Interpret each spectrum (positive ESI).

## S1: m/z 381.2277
**dominant** 67.0548 [C5H7+] / 79.0547 [C6H7+] / 81.0703 [C6H9+] / 91.0545 [C7H7+] / 93.0702 [C7H9+] / 95.0858 [C7H11+] / 107.0857 [C8H11+] / 109.0649 [C7H9O+] / 289.1788 / 381.2262 [C21H33O6+ (precursor)]
Tentative composition C21H33O6+. Eluted at 150 s.

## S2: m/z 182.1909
**dominant** 182.1902 [C12H24N+ (precursor)]
**intermediate** 55.0549 [C4H7+] / 83.0860 [C6H11+ loss of C6H13N] / 100.1124 [C6H14N+ loss of C6H10] / 113.9638
**minor** 56.9429 / 72.9376 / 81.0703 [C6H9+] / 131.9743 / 141.9586
Ion formula C12H24N+; adduct and structure open. Class: Organonitrogen compounds. Eluted at 141 s.

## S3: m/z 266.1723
**dominant** 266.1720 [C13H25NNaO3+ (precursor)]
**intermediate** 67.0548 [C5H7+] / 79.0547 [C6H7+] / 81.0340 [C5H5O+] / 81.0703 [C6H9+] / 91.0546 [C7H7+] / 93.0702 [C7H9+] / 95.0859 [C7H11+] / 105.0700 [C8H9+] / 136.0615
Ion formula C13H25NNaO3+; adduct and structure open. Another ion of the same compound would help confirm this. Eluted at 156 s.

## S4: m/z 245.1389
**dominant** 55.0549 [C4H7+] / 57.0342 [C3H5O+] / 83.0859 [C6H11+] / 97.1015 [C7H13+] / 125.0961 [C8H13O+] / 189.1120 [C9H17O4+ loss of C3H4O] / 245.1378 [C12H21O5+ (precursor)]
**intermediate** 79.0547 [C6H7+] / 107.0857 [C8H11+] / 171.1013 [C9H15O3+ loss of C3H6O2]
Ion formula C12H21O5+; adduct and structure open. Eluted at 141 s.

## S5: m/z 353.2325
**dominant** 55.0549 [C4H7+] / 83.0495 [C5H7O+] / 91.0545 [C7H7+] / 93.0702 [C7H9+] / 101.0599 [C5H9O2+] / 111.0441 [C6H7O2+] / 129.0546 [C6H9O3+] / 181.0857 [C10H13O3+] / 189.1635 [C14H21+] / 317.2099
Ion formula C20H33O5+; adduct and structure open. Eluted at 150 s.

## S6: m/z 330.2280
**dominant** 85.0288 [C4H5O2+] / 137.0456 [C4H9O5+] / 284.2213 [C16H30NO3+ loss of CH2O2] / 330.2274 [C17H32NO5+ (precursor)]
**intermediate** 67.0548 [C5H7+] / 81.0703 [C6H9+] / 86.0968 [C5H12N+] / 91.0545 [C7H7+] / 95.0858 [C7H11+] / 252.1950 [C15H26NO2+ loss of C2H6O3]
acylcarnitine; CAR 10:1;O; C17H31NO5; [M+H]+. Eluted at 150 s.

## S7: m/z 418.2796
**dominant** 67.0548 [C5H7+] / 69.0704 [C5H9+] / 79.0547 [C6H7+] / 81.0340 [C5H5O+] / 81.0703 [C6H9+] / 91.0546 [C7H7+] / 93.0702 [C7H9+] / 95.0859 [C7H11+] / 105.0701 [C8H9+] / 118.0499
Ion formula C21H40NO7+; adduct and structure open. Eluted at 156 s.

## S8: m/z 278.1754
**dominant** 120.0809 [C8H10N+] / 232.1692 [C15H22NO+ loss of CH2O2] / 278.1742 [C16H24NO3+ (precursor)]
**intermediate** 91.0546 [C7H7+] / 103.0544 [C8H7+] / 105.0701 [C8H9+] / 119.0731 [C8H9N+•] / 130.0651 [C9H8N+] / 214.1586 [C15H20N+ loss of CH2O2 + H2O] / 233.1725
C16H24NO3+; most likely C16H23NO3 as [M+H]+. No structure assigned. Class: Carboxylic acids and derivatives. Eluted at 149 s.
Structure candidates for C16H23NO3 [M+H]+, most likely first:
  CCCCCC(=O)CNC(Cc1ccccc1)C(=O)O (in silico), p=18%
  not listed, p=82%

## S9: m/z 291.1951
**dominant** 67.0548 [C5H7+] / 79.0547 [C6H7+] / 81.0703 [C6H9+] / 91.0546 [C7H7+] / 93.0702 [C7H9+] / 105.0701 [C8H9+] / 107.0857 [C8H11+] / 119.0856 [C9H11+] / 273.1841 [C18H25O2+ loss of H2O] / 291.1943 [C18H27O3+ (precursor)]
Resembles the [M+H-2H2O]+ spectrum of FA 18:2;O3 (m/z 293.2111); the precursor differs by -H2. That gives C18H27O3+. The scaffold is a hypothesis. Eluted at 152 s.

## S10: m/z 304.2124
**dominant** 85.0288 [C4H5O2+] / 304.2115 [C15H30NO5+ (precursor)]
**intermediate** 55.0549 [C4H7+] / 60.0814 [C3H10N+] / 67.0548 [C5H7+] / 81.0704 [C6H9+] / 86.0968 [C5H12N+] / 113.0599 [C6H9O2+] / 144.0653 [C6H10NO3+] / 159.0834
Lipid: CAR 8:0;O (C15H29NO5, [M+H]+). Eluted at 142 s.

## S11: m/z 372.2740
**dominant** 55.0549 [C4H7+] / 67.0548 [C5H7+] / 71.0861 [C5H11+] / 79.0547 [C6H7+] / 81.0704 [C6H9+] / 91.0545 [C7H7+] / 93.0702 [C7H9+] / 95.0494 [C6H7O+] / 105.0701 [C8H9+] / 294.2419 [C18H32NO2+ loss of C2H6O3]
Tentative composition C20H38NO5+. Eluted at 151 s.

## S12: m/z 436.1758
**dominant** 76.0220 [C2H6NS+] / 289.1209 [C12H21N2O4S+]
**intermediate** 58.9957 [C2H3S+] / 84.0448 [C4H6NO+] / 116.0165 [C4H6NOS+] / 144.0113 [C5H6NO2S+] / 162.0217 [C5H8NO3S+] / 179.0483 [C5H11N2O3S+] / 204.1051 [C9H18NO2S+] / 232.0996
C17H30N3O8S+; most likely C17H29N3O8S as [M+H]+. No structure assigned. Eluted at 140 s.
Structure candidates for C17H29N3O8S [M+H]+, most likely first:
  CCCC(O)C(CC=O)SCC(NC(=O)CCC(N)C(=O)O)C(=O)NCC(=O)O, p=30%
  CCCCCC(O)C(=O)NC(CCC(=O)NC(CS)C(=O)NCC(=O)O)C(=O)O (in silico), p=3%
  not listed, p=67%

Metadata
Sample origin: Mus musculus
Acquired on: Q Exactive Plus
Sample metadata: treatment: infected, benznidazole; method: C8 column, positive mode, Q Exactive Plus; strain: C3H/HeJ; health: acute Chagas disease; time: 17 days after infection; material: oesophagus
Study: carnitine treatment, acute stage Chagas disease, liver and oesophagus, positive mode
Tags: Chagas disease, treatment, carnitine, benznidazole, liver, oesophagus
